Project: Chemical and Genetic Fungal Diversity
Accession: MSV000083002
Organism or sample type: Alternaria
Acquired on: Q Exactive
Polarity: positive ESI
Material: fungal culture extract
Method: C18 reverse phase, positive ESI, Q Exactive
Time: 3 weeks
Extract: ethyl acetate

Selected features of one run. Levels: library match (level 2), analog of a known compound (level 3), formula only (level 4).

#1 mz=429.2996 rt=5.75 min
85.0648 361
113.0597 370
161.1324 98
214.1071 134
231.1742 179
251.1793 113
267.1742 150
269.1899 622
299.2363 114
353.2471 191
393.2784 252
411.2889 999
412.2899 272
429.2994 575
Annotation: Ion formula C27H41O4+; adduct and structure open.
Peak formulas, by exact mass: 429.2994 C27H41O4+ precursor; 411.2889 C27H39O3+ loss of H2O; 393.2784 C27H37O2+ loss of 2 H2O; 353.2471 C24H33O2+ loss of C3H8O2; 299.2363 C21H31O+ loss of C6H10O3; 269.1899 C19H25O+ loss of C8H16O3; 267.1742 C19H23O+ loss of C8H18O3; 251.1793 C19H23+ loss of C8H18O4; 231.1742 C16H23O+ loss of C11H18O3; 161.1324 C12H17+; 113.0597 C6H9O2+; 85.0648 C5H9O+

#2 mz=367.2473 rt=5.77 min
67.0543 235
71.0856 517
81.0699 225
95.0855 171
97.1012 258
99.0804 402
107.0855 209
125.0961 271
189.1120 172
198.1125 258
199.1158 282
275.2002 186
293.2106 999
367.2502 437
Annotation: Ion formula C21H35O5+; adduct and structure open.
Peak formulas, by exact mass: 367.2502 C21H35O5+ precursor; 293.2106 C18H29O3+ loss of C3H6O2; 275.2002 C18H27O2+ loss of C3H8O3; 189.1120 C9H17O4+ loss of C12H18O; 125.0961 C8H13O+; 107.0855 C8H11+; 99.0804 C6H11O+; 97.1012 C7H13+; 95.0855 C7H11+; 81.0699 C6H9+; 71.0856 C5H11+; 67.0543 C5H7+

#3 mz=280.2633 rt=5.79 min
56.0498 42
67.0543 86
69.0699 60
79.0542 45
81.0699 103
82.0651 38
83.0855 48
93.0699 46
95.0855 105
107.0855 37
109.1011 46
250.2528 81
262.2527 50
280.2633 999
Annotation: Ion formula C18H34NO+; adduct and structure open.
Peak formulas, by exact mass: 280.2633 C18H34NO+ precursor; 262.2527 C18H32N+ loss of H2O; 250.2528 C17H32N+ loss of CH2O; 109.1011 C8H13+ loss of C10H21NO; 107.0855 C8H11+ loss of C10H23NO; 95.0855 C7H11+ loss of C11H23NO; 93.0699 C7H9+ loss of C11H25NO; 83.0855 C6H11+ loss of C12H23NO; 82.0651 C5H8N+ loss of C13H26O; 81.0699 C6H9+ loss of C12H25NO; 79.0542 C6H7+; 69.0699 C5H9+; 67.0543 C5H7+; 56.0498 C3H6N+

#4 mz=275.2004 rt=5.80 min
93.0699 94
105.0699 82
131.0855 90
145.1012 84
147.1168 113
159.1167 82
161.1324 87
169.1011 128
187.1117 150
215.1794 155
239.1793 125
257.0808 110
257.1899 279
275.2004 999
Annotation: Ion formula C18H27O2+; adduct and structure open. May be an in-source fragment of 2.
Peak formulas, by exact mass: 275.2004 C18H27O2+ precursor; 257.1899 C18H25O+ loss of H2O; 239.1793 C18H23+ loss of 2 H2O; 215.1794 C16H23+ loss of C2H4O2; 187.1117 C13H15O+ loss of C5H12O; 161.1324 C12H17+ loss of C6H10O2; 159.1167 C12H15+ loss of C6H12O2; 147.1168 C11H15+ loss of C7H12O2; 145.1012 C11H13+ loss of C7H14O2; 131.0855 C10H11+ loss of C8H16O2; 105.0699 C8H9+ loss of C10H18O2; 93.0699 C7H9+ loss of C11H18O2

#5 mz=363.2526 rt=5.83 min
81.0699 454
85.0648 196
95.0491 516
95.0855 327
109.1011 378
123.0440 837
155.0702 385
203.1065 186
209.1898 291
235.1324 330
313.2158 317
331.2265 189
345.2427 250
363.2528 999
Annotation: Ion formula C22H35O4+; adduct and structure open.
Peak formulas, by exact mass: 363.2528 C22H35O4+ precursor; 345.2427 C22H33O3+ loss of H2O; 331.2265 C21H31O3+ loss of CH4O; 313.2158 C21H29O2+ loss of CH6O2; 235.1324 C14H19O3+ loss of C8H16O; 209.1898 C14H25O+ loss of C8H10O3; 203.1065 C13H15O2+ loss of C9H20O2; 155.0702 C8H11O3+; 123.0440 C7H7O2+; 109.1011 C8H13+; 95.0855 C7H11+; 95.0491 C6H7O+; 85.0648 C5H9O+; 81.0699 C6H9+

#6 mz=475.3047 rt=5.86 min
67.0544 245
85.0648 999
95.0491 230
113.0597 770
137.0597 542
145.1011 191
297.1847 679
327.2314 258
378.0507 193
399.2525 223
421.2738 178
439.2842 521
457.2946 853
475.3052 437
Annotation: Ion formula C28H43O6+; adduct and structure open.
Peak formulas, by exact mass: 475.3052 C28H43O6+ precursor; 457.2946 C28H41O5+ loss of H2O; 439.2842 C28H39O4+ loss of 2 H2O; 421.2738 C28H37O3+ loss of 3 H2O; 399.2525 C25H35O4+ loss of C3H8O2; 327.2314 C22H31O2+ loss of C6H12O4; 297.1847 C20H25O2+ loss of C8H18O4; 145.1011 C11H13+; 137.0597 C8H9O2+; 113.0597 C6H9O2+; 95.0491 C6H7O+; 85.0648 C5H9O+; 67.0544 C5H7+

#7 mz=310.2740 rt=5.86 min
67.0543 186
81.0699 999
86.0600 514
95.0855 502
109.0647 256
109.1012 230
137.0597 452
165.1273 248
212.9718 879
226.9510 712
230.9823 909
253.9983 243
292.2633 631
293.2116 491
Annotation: Ion formula C19H36NO2+; adduct and structure open.
Peak formulas, by exact mass: 292.2633 C19H34NO+ loss of H2O; 165.1273 C11H17O+ loss of C8H19NO; 137.0597 C8H9O2+ loss of C11H27N; 109.1012 C8H13+; 109.0647 C7H9O+; 95.0855 C7H11+; 86.0600 C4H8NO+; 81.0699 C6H9+; 67.0543 C5H7+

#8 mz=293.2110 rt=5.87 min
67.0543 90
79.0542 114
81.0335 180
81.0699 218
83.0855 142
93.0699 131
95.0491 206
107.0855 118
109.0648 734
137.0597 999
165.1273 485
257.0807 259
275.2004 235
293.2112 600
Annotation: Ion formula C18H29O3+; adduct and structure open.
Peak formulas, by exact mass: 293.2112 C18H29O3+ precursor; 275.2004 C18H27O2+ loss of H2O; 165.1273 C11H17O+ loss of C7H12O2; 137.0597 C8H9O2+ loss of C10H20O; 109.0648 C7H9O+ loss of C11H20O2; 107.0855 C8H11+ loss of C10H18O3; 95.0491 C6H7O+ loss of C12H22O2; 93.0699 C7H9+; 83.0855 C6H11+; 81.0699 C6H9+; 81.0335 C5H5O+; 79.0542 C6H7+; 67.0543 C5H7+

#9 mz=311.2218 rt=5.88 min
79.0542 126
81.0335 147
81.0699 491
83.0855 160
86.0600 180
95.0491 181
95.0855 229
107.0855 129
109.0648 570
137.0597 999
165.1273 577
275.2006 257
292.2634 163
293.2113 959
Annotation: Ion formula C18H31O4+; adduct and structure open.
Peak formulas, by exact mass: 293.2113 C18H29O3+ loss of H2O; 275.2006 C18H27O2+ loss of 2 H2O; 165.1273 C11H17O+ loss of C7H14O3; 137.0597 C8H9O2+ loss of C10H22O2; 109.0648 C7H9O+; 107.0855 C8H11+; 95.0855 C7H11+; 95.0491 C6H7O+; 83.0855 C6H11+; 81.0699 C6H9+; 81.0335 C5H5O+; 79.0542 C6H7+

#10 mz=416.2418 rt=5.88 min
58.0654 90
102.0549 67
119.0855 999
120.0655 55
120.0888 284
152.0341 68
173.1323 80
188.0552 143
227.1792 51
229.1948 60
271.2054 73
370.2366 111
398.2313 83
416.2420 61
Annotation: Ion C24H34NO5+, likely [M+H]+ of C24H33NO5; structure open.
Peak formulas, by exact mass: 416.2420 C24H34NO5+ precursor; 398.2313 C24H32NO4+ loss of H2O; 370.2366 C23H32NO3+ loss of CH2O2; 271.2054 C19H27O+ loss of C5H7NO4; 229.1948 C17H25+ loss of C7H9NO5; 227.1792 C17H23+ loss of C7H11NO5; 188.0552 C7H10NO5+; 173.1323 C13H17+; 152.0341 C7H6NO3+; 120.0655 C4H10NO3+; 119.0855 C9H11+; 102.0549 C4H8NO2+; 58.0654 C3H8N+

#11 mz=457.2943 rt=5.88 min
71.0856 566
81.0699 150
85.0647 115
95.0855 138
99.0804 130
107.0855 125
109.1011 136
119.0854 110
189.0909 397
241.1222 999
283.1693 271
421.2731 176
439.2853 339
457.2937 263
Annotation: Ion formula C28H41O5+; adduct and structure open.
Peak formulas, by exact mass: 457.2937 C28H41O5+ precursor; 439.2853 C28H39O4+ loss of H2O; 421.2731 C28H37O3+ loss of 2 H2O; 283.1693 C19H23O2+ loss of C9H18O3; 241.1222 C16H17O2+; 189.0909 C12H13O2+; 119.0854 C9H11+; 109.1011 C8H13+; 107.0855 C8H11+; 99.0804 C6H11O+; 95.0855 C7H11+; 85.0647 C5H9O+; 81.0699 C6H9+; 71.0856 C5H11+

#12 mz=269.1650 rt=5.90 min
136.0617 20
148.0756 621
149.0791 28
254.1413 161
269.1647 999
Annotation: Putatively Michler`s ketone (C17H20N2O, [M+H]+): CN(C)c1ccc(C(=O)c2ccc(N(C)C)cc2)cc1.
Peak formulas, by exact mass: 269.1647 C17H21N2O+ precursor; 254.1413 C16H18N2O+•; 148.0756 C9H10NO+ (*C(=O)c1ccc(N(C)C)cc1)

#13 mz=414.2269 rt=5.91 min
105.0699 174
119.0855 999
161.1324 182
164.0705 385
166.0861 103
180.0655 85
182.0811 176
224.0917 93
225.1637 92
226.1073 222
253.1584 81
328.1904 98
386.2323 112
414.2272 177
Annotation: Ion formula C24H32NO5+; adduct and structure open.
Peak formulas, by exact mass: 414.2272 C24H32NO5+ precursor; 386.2323 C23H32NO4+ loss of CO; 328.1904 C20H26NO3+ loss of C4H6O2; 253.1584 C18H21O+ loss of C6H11NO4; 226.1073 C11H16NO4+ loss of C13H16O; 225.1637 C17H21+ loss of C7H11NO5; 224.0917 C11H14NO4+ loss of C13H18O; 182.0811 C9H12NO3+; 180.0655 C9H10NO3+; 166.0861 C9H12NO2+; 164.0705 C9H10NO2+; 161.1324 C12H17+; 119.0855 C9H11+; 105.0699 C8H9+

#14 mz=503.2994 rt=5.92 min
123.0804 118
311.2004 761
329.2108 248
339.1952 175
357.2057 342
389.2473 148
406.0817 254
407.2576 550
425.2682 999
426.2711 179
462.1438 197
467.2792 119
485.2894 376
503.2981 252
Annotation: Ion formula C29H43O7+; adduct and structure open.
Peak formulas, by exact mass: 503.2981 C29H43O7+ precursor; 485.2894 C29H41O6+ loss of H2O; 467.2792 C29H39O5+ loss of 2 H2O; 425.2682 C27H37O4+ loss of C2H6O3; 407.2576 C27H35O3+ loss of C2H8O4; 389.2473 C27H33O2+ loss of C2H10O5; 357.2057 C22H29O4+ loss of C7H14O3; 339.1952 C22H27O3+ loss of C7H16O4; 329.2108 C21H29O3+ loss of C8H14O4; 311.2004 C21H27O2+ loss of C8H16O5; 123.0804 C8H11O+

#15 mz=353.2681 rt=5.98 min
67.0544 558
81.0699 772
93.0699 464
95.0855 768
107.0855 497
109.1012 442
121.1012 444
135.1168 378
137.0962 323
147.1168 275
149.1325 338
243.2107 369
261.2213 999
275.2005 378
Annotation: Lipid MG 18:3 (C21H36O4, [M+H]+); chains and positions are not fixed.
Peak formulas, by exact mass: 275.2005 C18H27O2+ loss of C3H10O2; 261.2213 C18H29O+ loss of C3H8O3; 243.2107 C18H27+ loss of C3H10O4; 149.1325 C11H17+; 147.1168 C11H15+; 137.0962 C9H13O+; 135.1168 C10H15+; 109.1012 C8H13+; 107.0855 C8H11+; 95.0855 C7H11+; 93.0699 C7H9+; 81.0699 C6H9+; 67.0544 C5H7+

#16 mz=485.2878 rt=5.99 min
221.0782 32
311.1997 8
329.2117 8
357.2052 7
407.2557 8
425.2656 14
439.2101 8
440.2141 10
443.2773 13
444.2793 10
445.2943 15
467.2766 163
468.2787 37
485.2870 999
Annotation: Ion C27H42NaO6+, likely [M+Na]+ of C27H42O6; structure open.
Possible structures for C27H42O6 [M+Na]+ (probability): 15% 3-dehydroecdysone, CC(C(O)CCC(C)(C)O)C1CCC2(O)C3=CC(=O)C4CC(=O)C(O)CC4(C)C3CCC12C; 7% Podecdysone B, CC(C)(O)CCC(O)C(C)(O)C1CC=C2C3=C(CCC21C)C1(C)CC(O)C(O)CC1C(=O)C3; 6% shidasterone, CC1(C)CCC(C(C)(O)C2CCC3(O)C4=CC(=O)C5CC(O)C(O)CC5(C)C4CCC23C)O1; 72% something else
Peak formulas, by exact mass: 485.2870 C27H42NaO6+ precursor; 467.2766 C27H40NaO5+ loss of H2O; 445.2943 C27H41O5+ loss of HNaO; 443.2773 C25H40NaO5+ loss of C2H2O; 425.2656 C25H38NaO4+ loss of C2H4O2; 407.2557 C25H36NaO3+ loss of C2H6O3; 329.2117 C21H29O3+ loss of C6H13NaO3; 311.1997 C21H27O2+ loss of C6H15NaO4; 221.0782 C10H14NaO4+

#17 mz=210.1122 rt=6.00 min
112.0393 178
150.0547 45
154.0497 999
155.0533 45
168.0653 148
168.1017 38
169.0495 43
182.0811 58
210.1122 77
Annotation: Ion formula C11H16NO3+; adduct and structure open.
Peak formulas, by exact mass: 210.1122 C11H16NO3+ precursor; 182.0811 C9H12NO3+ loss of C2H4; 168.0653 C8H10NO3+ loss of C3H6; 154.0497 C7H8NO3+ loss of C4H8; 150.0547 C8H8NO2+ loss of C3H8O; 112.0393 C5H6NO2+ loss of C6H10O

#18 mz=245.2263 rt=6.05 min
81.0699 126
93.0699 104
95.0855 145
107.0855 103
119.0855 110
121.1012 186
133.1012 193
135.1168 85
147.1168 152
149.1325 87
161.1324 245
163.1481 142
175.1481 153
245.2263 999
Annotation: Ion formula C18H29+; adduct and structure open.
Peak formulas, by exact mass: 245.2263 C18H29+ precursor; 175.1481 C13H19+ loss of C5H10; 163.1481 C12H19+ loss of C6H10; 161.1324 C12H17+ loss of C6H12; 149.1325 C11H17+ loss of C7H12; 147.1168 C11H15+ loss of C7H14; 135.1168 C10H15+ loss of C8H14; 133.1012 C10H13+ loss of C8H16; 119.0855 C9H11+ loss of C9H18; 107.0855 C8H11+ loss of C10H18; 95.0855 C7H11+ loss of C11H18; 93.0699 C7H9+ loss of C11H20; 81.0699 C6H9+ loss of C12H20

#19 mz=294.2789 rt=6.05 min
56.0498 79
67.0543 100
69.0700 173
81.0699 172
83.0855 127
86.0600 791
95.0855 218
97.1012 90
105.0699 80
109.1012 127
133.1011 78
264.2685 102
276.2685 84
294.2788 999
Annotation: Ion formula C19H36NO+; adduct and structure open.
Peak formulas, by exact mass: 294.2788 C19H36NO+ precursor; 276.2685 C19H34N+ loss of H2O; 264.2685 C18H34N+ loss of CH2O; 133.1011 C10H13+ loss of C9H23NO; 109.1012 C8H13+ loss of C11H23NO; 105.0699 C8H9+ loss of C11H27NO; 97.1012 C7H13+ loss of C12H23NO; 95.0855 C7H11+ loss of C12H25NO; 86.0600 C4H8NO+; 83.0855 C6H11+; 81.0699 C6H9+; 69.0700 C5H9+; 67.0543 C5H7+; 56.0498 C3H6N+

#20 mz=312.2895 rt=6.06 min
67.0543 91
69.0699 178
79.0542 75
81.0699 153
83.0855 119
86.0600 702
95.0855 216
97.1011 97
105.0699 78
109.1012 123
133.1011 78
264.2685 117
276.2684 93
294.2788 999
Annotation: Ion formula C19H38NO2+; adduct and structure open.
Peak formulas, by exact mass: 294.2788 C19H36NO+ loss of H2O; 276.2684 C19H34N+ loss of 2 H2O; 264.2685 C18H34N+ loss of CH4O2; 133.1011 C10H13+ loss of C9H25NO2; 109.1012 C8H13+; 105.0699 C8H9+; 97.1011 C7H13+; 95.0855 C7H11+; 86.0600 C4H8NO+; 83.0855 C6H11+; 81.0699 C6H9+; 79.0542 C6H7+; 69.0699 C5H9+; 67.0543 C5H7+
